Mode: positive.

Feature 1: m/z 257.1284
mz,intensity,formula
184.1119,78,C13H14N+ loss of C2H3NO2
197.0829,65,C13H11NO+•
199.1482,57,
200.0938,99,C12H12N2O+•
201.1389,94,C13H17N2+ loss of C2O2
212.1069,178,C14H14NO+ loss of CH3NO
228.0888,371,C13H12N2O2+•
229.0979,329,C13H13N2O2+ loss of C2H4
229.1333,593,C14H17N2O+ loss of CO
239.1177,54,C15H15N2O+ loss of H2O
240.1019,71,C15H14NO2+ loss of NH3
241.0969,81,C14H13N2O2+ loss of CH4
242.1048,552,C14H14N2O2+•
257.1288,999,C15H17N2O2+ (precursor)
Ion formula C15H17N2O2+; adduct and structure open. May be an in-source fragment. tR 7.4 min.

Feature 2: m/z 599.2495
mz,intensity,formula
107.0853,41,C8H11+
109.0649,43,C7H9O+
150.0916,43,C9H12NO+
225.1034,62,
239.1192,53,
240.1257,999,C15H16N2O+•
241.1339,218,C15H17N2O+
254.1038,60,
267.1127,409,C16H15N2O2+
285.1233,399,C16H17N2O3+
313.1178,75,C17H17N2O4+
341.1126,161,C18H17N2O5+
581.2391,275,C33H33N4O6+ loss of H2O
599.2473,82,C33H35N4O7+ (precursor)
C33H35N4O7+; most likely C33H34N4O7 as [M+H]+. No structure assigned. Class: Tetrapyrroles and derivatives. tR 7.4 min.
Candidates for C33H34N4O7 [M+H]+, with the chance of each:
  0.05 C=CC1=C(C)C(=Cc2[nH]c(C(=O)c3[nH]c(C=C4NC(=O)C(C)=C4CCC(=O)O)c(CCC(=O)O)c3C)c(C)c2C=C)NC1=O
  0.05 C=CC1=C(C)C(=O)NC1=Cc1[nH]c(C(=O)c2[nH]c(C=C3NC(=O)C(C)=C3CCC(=O)O)c(CCC(=O)O)c2C)c(C=C)c1C
  0.03 C=CC1=C(C)C(=Cc2[nH]c(C(=O)c3[nH]c(C=C4NC(=O)C(C)=C4C=C)c(C)c3CCC(=O)O)c(CCC(=O)O)c2C)NC1=O
  0.87 not listed

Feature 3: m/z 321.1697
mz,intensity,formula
83.0492,639,C5H7O+
93.0698,433,C7H9+
95.0854,517,C7H11+
107.0854,766,C8H11+
109.0647,425,C7H9O+
109.1011,503,C8H13+
119.0854,470,C9H11+
121.1011,492,
125.0960,802,C8H13O+ loss of C10H12O4
133.1010,456,
141.0909,453,C8H13O2+ loss of C10H12O3
261.1484,435,C16H21O3+ loss of C2H4O2
303.1586,822,C18H23O4+ loss of H2O
321.1683,999,C18H25O5+ (precursor)
C18H25O5+; most likely C18H24O5 as [M+H]+. No structure assigned. tR 7.4 min.

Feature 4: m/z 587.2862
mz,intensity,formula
299.1387,163,C17H19N2O3+
301.1542,47,C17H21N2O3+
333.1833,211,C21H23N3O+•
346.1912,396,C22H24N3O+
348.2068,411,C22H26N3O+
392.1966,173,C23H26N3O3+ loss of C10H13NO3
405.2054,86,C26H29O4+ loss of C7H10N4O2
406.2124,272,C24H28N3O3+ loss of C9H11NO3
421.2358,200,
447.2151,87,
464.2176,999,C26H30N3O5+ loss of C7H9NO
465.2256,631,
466.2335,35,
587.2802,370,C33H39N4O6+ (precursor)
C33H39N4O6+; most likely C33H38N4O6 as [M+H]+. No structure assigned. Class: Tetrapyrroles and derivatives. tR 7.4 min.
Candidates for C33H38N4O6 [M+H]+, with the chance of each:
  0.46 C=CC1=C(C)C(Cc2[nH]c(C=c3[nH]c(=CC4=NC(=O)C(C)C4=CC)c(C)c3CCC(=O)O)c(CCC(=O)O)c2C)NC1=O
  0.54 not listed

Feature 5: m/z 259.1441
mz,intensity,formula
94.0652,17,
122.0600,65,C7H8NO+ loss of C8H11NO
124.0756,20,
138.0912,37,C8H12NO+ loss of C7H7NO
171.1168,17,
188.1307,27,
189.1022,132,C11H13N2O+ loss of C4H6O
203.1544,36,C13H19N2+ loss of C2O2
214.1225,84,C14H16NO+ loss of CH3NO
216.1413,58,
231.1492,720,C14H19N2O+ loss of CO
242.1173,26,
244.1207,21,
259.1443,999,C15H19N2O2+ (precursor)
C15H19N2O2+; most likely C15H18N2O2 as [M+H]+. No structure assigned. tR 7.5 min.

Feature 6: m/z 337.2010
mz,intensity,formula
97.0284,327,C5H5O2+
109.1011,51,C8H13+
123.0803,53,C8H11O+
129.0545,72,C6H9O3+
151.0753,337,C9H11O2+ loss of C10H18O3
175.1115,71,C12H15O+ loss of C7H14O4
189.1272,117,C13H17O+ loss of C6H12O4
191.1428,56,C13H19O+ loss of C6H10O4
207.1378,168,C13H19O2+ loss of C6H10O3
235.1328,999,C14H19O3+ loss of C5H10O2
305.1742,105,C18H25O4+ loss of CH4O
319.1899,65,C19H27O4+ loss of H2O
319.2273,53,
337.2008,949,C19H29O5+ (precursor)
Ion formula C19H29O5+; adduct and structure open. tR 7.5 min.

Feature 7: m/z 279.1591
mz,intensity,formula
93.0699,148,C7H9+ loss of C9H14O4
95.0854,158,C7H11+ loss of C9H12O4
107.0855,190,C8H11+ loss of C8H12O4
109.0648,195,C7H9O+ loss of C9H14O3
119.0854,158,C9H11+ loss of C7H12O4
145.1010,170,C11H13+ loss of C5H10O4
153.0545,188,C8H9O3+ loss of C8H14O
159.1168,163,C12H15+ loss of C4H8O4
173.1323,149,C13H17+ loss of C3H6O4
219.1377,205,C14H19O2+ loss of C2H4O2
233.1531,178,C15H21O2+ loss of CH2O2
237.1480,185,C14H21O3+ loss of C2H2O
261.1484,332,C16H21O3+ loss of H2O
279.1588,999,C16H23O4+ (precursor)
C16H23O4+; most likely C16H22O4 as [M+H]+. No structure assigned. tR 7.5 min.

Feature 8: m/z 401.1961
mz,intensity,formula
81.0700,138,C6H9+
93.0699,147,C7H9+
95.0492,137,C6H7O+
107.0854,193,C8H11+
109.0648,149,C7H9O+
109.1011,163,C8H13+
119.0854,157,C9H11+
123.0803,154,C8H11O+
135.0803,137,C9H11O+
145.1011,143,C11H13+
159.1167,138,C12H15+
189.0905,139,C12H13O2+
383.1862,293,C23H27O5+ loss of H2O
401.1956,999,C23H29O6+ (precursor)
Ion formula C23H29O6+; adduct and structure open. tR 7.5 min.

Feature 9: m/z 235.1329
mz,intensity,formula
105.0698,251,C8H9+ loss of C6H10O3
109.0284,268,C6H5O2+ loss of C8H14O
119.0854,288,C9H11+ loss of C5H8O3
133.1011,261,
147.1167,310,C11H15+ loss of C3H4O3
165.0909,623,C10H13O2+ loss of C4H6O
175.0754,287,C11H11O2+ loss of C3H8O
175.1116,411,C12H15O+ loss of C2H4O2
179.0701,856,C10H11O3+ loss of C4H8
189.1272,471,C13H17O+ loss of CH2O2
193.1221,538,C12H17O2+ loss of C2H2O
217.1223,621,C14H17O2+ loss of H2O
217.1575,245,
235.1326,999,C14H19O3+ (precursor)
Ion formula C14H19O3+; adduct and structure open. tR 7.5 min.

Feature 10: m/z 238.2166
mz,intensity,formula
108.0806,45,C7H10N+ loss of C8H18O
180.1744,161,C12H22N+ loss of C3H6O
206.1901,999,C14H24N+ loss of CH4O
238.2162,882,C15H28NO+ (precursor)
Ion formula C15H28NO+; adduct and structure open. tR 7.6 min.

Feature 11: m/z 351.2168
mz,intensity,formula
93.0699,465,C7H9+
95.0490,437,C6H7O+
95.0854,475,C7H11+
107.0854,671,C8H11+
109.1011,591,C8H13+
119.0854,480,C9H11+
121.1010,470,
133.1010,447,
171.1165,452,C13H15+ loss of C7H16O5
273.1847,661,C18H25O2+ loss of C2H6O3
315.1955,907,C20H27O3+ loss of 2 H2O
333.1690,434,
333.2054,672,C20H29O4+ loss of H2O
351.2149,999,C20H31O5+ (precursor)
Ion formula C20H31O5+; adduct and structure open. tR 7.6 min.

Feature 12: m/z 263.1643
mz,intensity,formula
105.0698,40,C8H9+ loss of C8H14O3
119.0854,81,C9H11+ loss of C7H12O3
133.1010,68,
135.0803,51,C9H11O+ loss of C7H12O2
147.0803,125,C10H11O+ loss of C6H12O2
157.1011,44,C12H13+ loss of C4H10O3
159.1167,58,C12H15+ loss of C4H8O3
161.0960,114,C11H13O+ loss of C5H10O2
185.1323,51,C14H17+ loss of C2H6O3
189.0908,91,C12H13O2+ loss of C4H10O
203.1429,97,C14H19O+ loss of C2H4O2
207.1014,98,C12H15O3+ loss of C4H8
245.1535,121,C16H21O2+ loss of H2O
263.1640,999,C16H23O3+ (precursor)
Ion formula C16H23O3+; adduct and structure open. tR 7.6 min.

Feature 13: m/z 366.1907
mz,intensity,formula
109.1012,331,C8H13+
159.1168,221,C12H15+
171.1166,260,C13H15+ loss of C6H13NO6
215.1067,467,C14H15O2+ loss of C5H13NO4
233.1172,588,C14H17O3+ loss of C5H11NO3
243.1015,459,
261.1121,999,C15H17O4+ loss of C4H11NO2
285.1847,212,
303.1588,240,C18H23O4+ loss of CH5NO2
313.1798,389,
331.1534,462,C19H23O5+ loss of H2O + NH3
331.1904,549,
349.1643,714,C19H25O6+ loss of NH3
349.2018,259,
C19H28NO6+; most likely C19H24O6 as [M+NH4]+. No structure assigned. tR 7.6 min.

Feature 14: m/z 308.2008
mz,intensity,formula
88.0757,40,C4H10NO+
91.0542,158,C7H7+
100.0756,999,C5H10NO+
105.0699,46,C8H9+
128.0621,29,
132.0654,38,
143.0854,480,C11H11+ loss of C10H15NO
159.0805,31,
181.1010,49,C14H13+ loss of C7H13NO
217.1223,26,
273.1853,24,
290.1826,37,
291.1594,25,
308.2005,395,C21H26NO+ (precursor)
Ion formula C21H26NO+; adduct and structure open. tR 7.6 min.
Candidates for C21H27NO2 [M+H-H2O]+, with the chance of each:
  0.04 CCC(=O)N(C)CC(C)C(O)(Cc1ccccc1)c1ccccc1
  0.03 3-methyl-4-morpholin-4-yl-1,2-diphenylbutan-2-ol, CC(CN1CCOCC1)C(O)(Cc1ccccc1)c1ccccc1
  0.03 Norpropoxyphene, CCC(=O)OC(Cc1ccccc1)(c1ccccc1)C(C)CNC
  0.90 not listed

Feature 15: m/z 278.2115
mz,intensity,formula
86.0351,102,
91.0542,253,C7H7+ loss of C10H21NO2
95.0854,64,C7H11+ loss of C10H17NO2
105.0699,94,C8H9+ loss of C9H19NO2
117.0697,107,C9H9+ loss of C8H19NO2
120.0807,151,C8H10N+ loss of C9H18O2
131.0855,82,C10H11+ loss of C7H17NO2
164.0704,340,C9H10NO2+ loss of C8H18
189.0909,186,
218.1903,999,C15H24N+ loss of C2H4O2
243.1014,70,
260.1307,141,
261.1484,189,
278.2153,132,
C17H28NO2+; most likely C17H27NO2 as [M+H]+. No structure assigned. tR 7.6 min.

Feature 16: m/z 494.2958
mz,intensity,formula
81.0700,889,C6H9+
85.0648,553,C5H9O+
95.0855,696,C7H11+
99.0804,933,C6H11O+
119.0854,378,C9H11+
121.1011,387,
201.1635,999,C15H21+
229.1586,379,C16H21O+
247.1691,387,C16H23O2+
279.1953,535,
297.2059,658,C17H29O4+ loss of C6H15NO6
325.2010,409,
339.2165,762,
357.2271,376,C19H33O6+ loss of C4H11NO4
C23H44NO10+; most likely C23H40O10 as [M+NH4]+. No structure assigned. tR 7.7 min.

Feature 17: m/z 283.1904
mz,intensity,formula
107.0854,48,C8H11+ loss of C8H16O4
121.1010,39,
131.0854,34,
145.1010,100,C11H13+ loss of C5H14O4
149.0960,47,C10H13O+ loss of C6H14O3
159.1167,87,
181.1220,37,
191.1064,69,
201.1635,101,C15H21+ loss of CH6O4
205.1249,35,
205.1585,371,C14H21O+ loss of C2H6O3
219.1742,429,C15H23O+ loss of CH2O2 + H2O
247.1691,441,C16H23O2+ loss of 2 H2O
265.1796,999,C16H25O3+ loss of H2O
C16H27O4+; most likely C16H26O4 as [M+H]+. No structure assigned. tR 7.7 min.

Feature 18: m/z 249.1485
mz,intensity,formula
95.0491,945,C6H7O+ loss of C9H14O2
107.0855,143,C8H11+ loss of C7H10O3
111.0804,133,C7H11O+ loss of C8H10O2
119.0854,135,C9H11+ loss of C6H10O3
145.1011,123,C11H13+ loss of C4H8O3
147.0804,131,C10H11O+ loss of C5H10O2
161.0961,117,C11H13O+ loss of C4H8O2
171.1167,152,C13H15+ loss of C2H6O3
185.1324,138,C14H17+ loss of CH2O2 + H2O
189.1272,261,C13H17O+ loss of C2H4O2
203.1429,213,C14H19O+ loss of CH2O2
207.1376,178,C13H19O2+ loss of C2H2O
231.1378,362,C15H19O2+ loss of H2O
249.1483,999,C15H21O3+ (precursor)
C15H21O3+; most likely C15H20O3 as [M+H]+. No structure assigned. tR 7.7 min.

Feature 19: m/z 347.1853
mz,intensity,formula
81.0700,164,C6H9+
95.0855,160,C7H11+
107.0855,181,C8H11+
109.1011,178,C8H13+
119.0855,189,C9H11+
121.1012,172,
135.0804,165,C9H11O+
269.1535,160,C18H21O2+ loss of C2H6O3
283.1693,242,C19H23O2+ loss of CH2O2 + H2O
287.1643,170,C18H23O3+ loss of C2H4O2
301.1799,268,C19H25O3+ loss of CH2O2
311.1641,260,C20H23O3+ loss of 2 H2O
329.1748,529,C20H25O4+ loss of H2O
347.1843,999,C20H27O5+ (precursor)
Ion formula C20H27O5+; adduct and structure open. tR 7.7 min.

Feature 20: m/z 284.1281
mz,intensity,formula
91.0542,999,C7H7+ loss of C10H11NO3
94.0651,97,C6H8N+ loss of C11H10O3
103.0542,286,C8H7+ loss of C9H11NO3
106.0651,80,C7H8N+ loss of C10H10O3
107.0491,254,C7H7O+ loss of C10H11NO2
115.0542,102,C9H7+ loss of C8H11NO3
131.0490,927,C9H7O+ loss of C8H11NO2
136.0755,185,C8H10NO+ loss of C9H8O2
165.0697,111,C13H9+ loss of C4H9NO3
166.0776,303,C13H10+•
179.0854,205,C14H11+ loss of C3H7NO3
181.1010,813,C14H13+ loss of C3H5NO3
224.1068,123,C15H14NO+ loss of C2H4O2
242.1174,114,C15H16NO2+ loss of C2H2O
C17H18NO3+; most likely C17H17NO3 as [M+H]+. No structure assigned. tR 7.7 min.

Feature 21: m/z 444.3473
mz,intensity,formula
81.0701,41,C6H9+
93.0699,44,C7H9+
95.0855,47,C7H11+
107.0855,54,C8H11+
109.0647,60,C7H9O+
109.1011,41,C8H13+
121.1010,49,
123.0804,47,C8H11O+
126.1277,72,C8H16N+
251.1795,109,
269.1900,225,C19H25O+ loss of C9H21NO2
394.3108,70,C27H40NO+ loss of CH6O2
426.3374,44,C28H44NO2+ loss of H2O
444.3477,999,C28H46NO3+ (precursor)
Ion formula C28H46NO3+; adduct and structure open. Class: Steroids and steroid derivatives. tR 7.7 min.

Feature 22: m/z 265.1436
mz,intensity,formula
135.0803,174,C9H11O+ loss of C6H10O3
145.1011,138,C11H13+ loss of C4H8O4
147.0804,147,C10H11O+ loss of C5H10O3
149.0961,209,C10H13O+ loss of C5H8O3
159.1169,168,C12H15+ loss of C3H6O4
177.0909,999,C11H13O2+ loss of C4H8O2
187.1116,150,C13H15O+ loss of C2H6O3
191.1065,617,C12H15O2+ loss of C3H6O2
201.1272,226,C14H17O+ loss of CH2O2 + H2O
205.1223,249,C13H17O2+ loss of C2H4O2
219.1372,156,C14H19O2+ loss of CH2O2
247.1330,263,C15H19O3+ loss of H2O
247.1693,137,
265.1436,281,C15H21O4+ (precursor)
Ion formula C15H21O4+; adduct and structure open. tR 7.7 min.

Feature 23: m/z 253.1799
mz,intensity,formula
85.0648,623,C5H9O+ loss of C10H16O2
95.0855,370,C7H11+ loss of C8H14O3
105.0698,285,C8H9+ loss of C7H16O3
107.0855,610,C8H11+ loss of C7H14O3
109.1011,999,C8H13+ loss of C7H12O3
113.0596,263,C6H9O2+ loss of C9H16O
119.0855,341,C9H11+ loss of C6H14O3
121.1011,277,
133.1011,318,
159.1168,460,C12H15+ loss of C3H10O3
199.1479,333,C15H19+ loss of 3 H2O
217.1585,339,C15H21O+ loss of 2 H2O
235.1328,278,
235.1695,407,C15H23O2+ loss of H2O
Ion formula C15H25O3+; adduct and structure open. tR 7.7 min.

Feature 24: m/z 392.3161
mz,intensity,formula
81.0700,119,C6H9+
87.0441,114,C4H7O2+
95.0855,147,C7H11+
104.0705,488,C4H10NO2+
105.0698,83,C8H9+
107.0855,116,C8H11+
109.1011,160,C8H13+
119.0855,91,C9H11+
121.1010,84,
123.1167,102,C9H15+
133.1011,96,
147.1167,157,C11H15+
172.1331,425,C9H18NO2+
392.3159,999,C24H42NO3+ (precursor)
Ion formula C24H42NO3+; adduct and structure open. tR 7.8 min.

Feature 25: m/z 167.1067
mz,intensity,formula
79.0544,31,C6H7+ loss of C4H8O2
81.0700,48,C6H9+ loss of C4H6O2
84.9598,121,
93.0699,89,C7H9+ loss of C3H6O2
95.0855,51,C7H11+ loss of C3H4O2
102.9702,30,
107.0855,61,C8H11+ loss of C2H4O2
121.1011,354,
123.1167,38,C9H15+ loss of CO2
125.0596,28,C7H9O2+ loss of C3H6
131.0854,41,C10H11+ loss of 2 H2O
139.1116,94,C9H15O+ loss of CO
149.0960,201,C10H13O+ loss of H2O
167.1066,999,C10H15O2+ (precursor)
Ion formula C10H15O2+; adduct and structure open. tR 7.8 min.

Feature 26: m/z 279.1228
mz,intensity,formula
145.1011,119,C11H13+ loss of C4H6O5
156.0934,134,C12H12+•
159.1168,532,C12H15+ loss of C3H4O5
171.1167,359,C13H15+ loss of C2H4O5
173.0960,149,C12H13O+ loss of C3H6O4
174.1038,127,C12H14O+•
187.1116,354,C13H15O+ loss of C2H4O4
189.1273,999,C13H17O+ loss of C2H2O4
215.1067,687,C14H15O2+ loss of CH2O2 + H2O
233.1172,324,C14H17O3+ loss of CH2O2
243.1016,190,C15H15O3+ loss of 2 H2O
261.1121,383,C15H17O4+ loss of H2O
261.1482,132,
279.1224,416,C15H19O5+ (precursor)
Level 3: related to the [M+H]+ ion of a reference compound, CC1C(=O)OC2C1CCC1(C)C(=O)C(=O)C(O)C(C)C21, with -H2 (-2.0157 Da). Formula C15H18O5, [M+H]+. Probably two fewer hydrogens (one more ring or double bond); the site is not known. The link is tentative. tR 7.8 min.

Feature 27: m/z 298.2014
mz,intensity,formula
99.0440,630,C5H7O2+ loss of C11H21NO2
107.0855,983,C8H11+ loss of C8H17NO4
109.1011,519,C8H13+ loss of C8H15NO4
119.0855,527,C9H11+ loss of C7H17NO4
121.1011,475,
125.0960,606,C8H13O+ loss of C8H15NO3
139.0752,582,C8H11O2+ loss of C8H17NO2
145.1011,773,C11H13+ loss of C5H15NO4
163.1116,695,C11H15O+ loss of C5H13NO3
175.1481,598,C13H19+ loss of C3H9NO4
185.1323,476,C14H17+ loss of C2H11NO4
203.1430,922,C14H19O+ loss of C2H9NO3
221.1535,862,C14H21O2+ loss of C2H7NO2
263.1641,999,C16H23O3+ loss of H2O + NH3
Ion formula C16H28NO4+; adduct and structure open. tR 7.8 min.

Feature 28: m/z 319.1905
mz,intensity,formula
81.0700,205,C6H9+
95.0490,190,C6H7O+
95.0854,200,C7H11+
107.0854,241,C8H11+
109.0647,999,C7H9O+
109.1011,573,C8H13+
111.0439,196,C6H7O2+
121.1010,200,
155.0702,291,C8H11O3+ loss of C11H16O
165.1273,563,C11H17O+ loss of C8H10O3
179.0701,486,C10H11O3+ loss of C9H16O
243.0585,204,
301.1794,451,C19H25O3+ loss of H2O
319.1898,851,C19H27O4+ (precursor)
Ion formula C19H27O4+; adduct and structure open. tR 7.8 min.

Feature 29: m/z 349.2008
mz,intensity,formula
99.0441,397,C5H7O2+
107.0855,212,C8H11+
109.0648,243,C7H9O+
109.1012,192,C8H13+
145.1011,186,C11H13+
165.1273,389,C11H17O+ loss of C9H12O4
229.1588,256,C16H21O+ loss of C4H8O4
253.1587,244,C18H21O+ loss of C2H8O4
271.1690,196,C18H23O2+ loss of C2H6O3
285.1848,224,C19H25O2+ loss of CH2O2 + H2O
289.1797,200,C18H25O3+ loss of C2H4O2
313.1797,237,C20H25O3+ loss of 2 H2O
331.1905,728,C20H27O4+ loss of H2O
349.2006,999,C20H29O5+ (precursor)
Ion formula C20H29O5+; adduct and structure open. tR 7.8 min.

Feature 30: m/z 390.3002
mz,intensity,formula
86.0601,44,C4H8NO+
95.0855,43,C7H11+
98.0600,72,C5H8NO+
104.0706,100,C4H10NO2+
107.0855,92,C8H11+
109.1012,50,C8H13+
121.1012,54,
145.1011,37,C11H13+
159.1168,41,C12H15+
172.1331,61,C9H18NO2+
201.1638,77,C15H21+ loss of C9H19NO3
304.2269,127,C19H30NO2+ loss of C5H10O
322.2376,599,C19H32NO3+ loss of C5H8
390.3003,999,C24H40NO3+ (precursor)
C24H40NO3+; most likely C24H39NO3 as [M+H]+. No structure assigned. tR 7.8 min.

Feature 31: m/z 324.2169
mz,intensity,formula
95.0854,200,C7H11+
99.0439,158,C5H7O2+
109.0647,128,C7H9O+
137.0959,116,C9H13O+ loss of C9H17NO3
151.0753,151,C9H11O2+ loss of C9H19NO2
187.1114,119,
189.1272,279,C13H17O+ loss of C5H13NO3
222.1125,216,C12H16NO3+ loss of C6H14O
229.1586,144,C16H21O+ loss of C2H9NO3
231.1379,838,C15H19O2+ loss of C3H11NO2
240.1227,121,C12H18NO4+ loss of C6H12
271.1688,260,C18H23O2+ loss of 2 H2O + NH3
289.1794,999,C18H25O3+ loss of H2O + NH3
307.1899,112,C18H27O4+ loss of NH3
Ion formula C18H30NO4+; adduct and structure open. tR 7.8 min.

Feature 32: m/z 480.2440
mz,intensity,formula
83.0493,999,C5H7O+
87.0441,668,C4H7O2+
101.0597,357,C5H9O2+
105.0546,161,C4H9O3+
155.0702,938,C8H11O3+
169.0859,496,C9H13O3+
173.0809,377,C8H13O4+
187.0965,168,C9H15O4+
191.0912,179,C8H15O5+
255.1221,93,C13H19O5+
259.1170,160,C12H19O6+
273.1330,217,C13H21O6+
277.1284,91,C12H21O7+
291.1437,84,C13H23O7+ loss of C8H15NO4
C21H38NO11+; most likely C21H34O11 as [M+NH4]+. No structure assigned. Class: Carboxylic acids and derivatives. tR 7.9 min.

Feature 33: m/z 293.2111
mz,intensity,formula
81.0700,408,C6H9+
93.0699,465,C7H9+
95.0855,561,C7H11+ loss of C11H18O3
99.0440,797,C5H7O2+ loss of C13H22O
107.0855,588,C8H11+ loss of C10H18O3
109.1011,545,C8H13+ loss of C10H16O3
119.0855,470,C9H11+ loss of C9H18O3
121.1011,856,
133.1011,429,
147.1167,656,C11H15+ loss of C7H14O3
149.0961,528,C10H13O+ loss of C8H16O2
167.1066,999,C10H15O2+ loss of C8H14O
275.2004,528,C18H27O2+ loss of H2O
293.2108,732,C18H29O3+ (precursor)
Ion formula C18H29O3+; adduct and structure open. tR 7.9 min.

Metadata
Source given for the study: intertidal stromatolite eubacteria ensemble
Acquired on: Q Exactive
Study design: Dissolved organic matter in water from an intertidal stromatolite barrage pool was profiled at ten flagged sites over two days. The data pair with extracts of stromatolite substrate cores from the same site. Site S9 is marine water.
Site: S8
Method: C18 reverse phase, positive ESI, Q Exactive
Material: pool water (dissolved organic matter)
Setting: stromatolite barrage pool
Data set: South African (Nov 2018) stromatolites Dissolved Organic Matter analysis of Schoenmakerskop barrage pool
Repository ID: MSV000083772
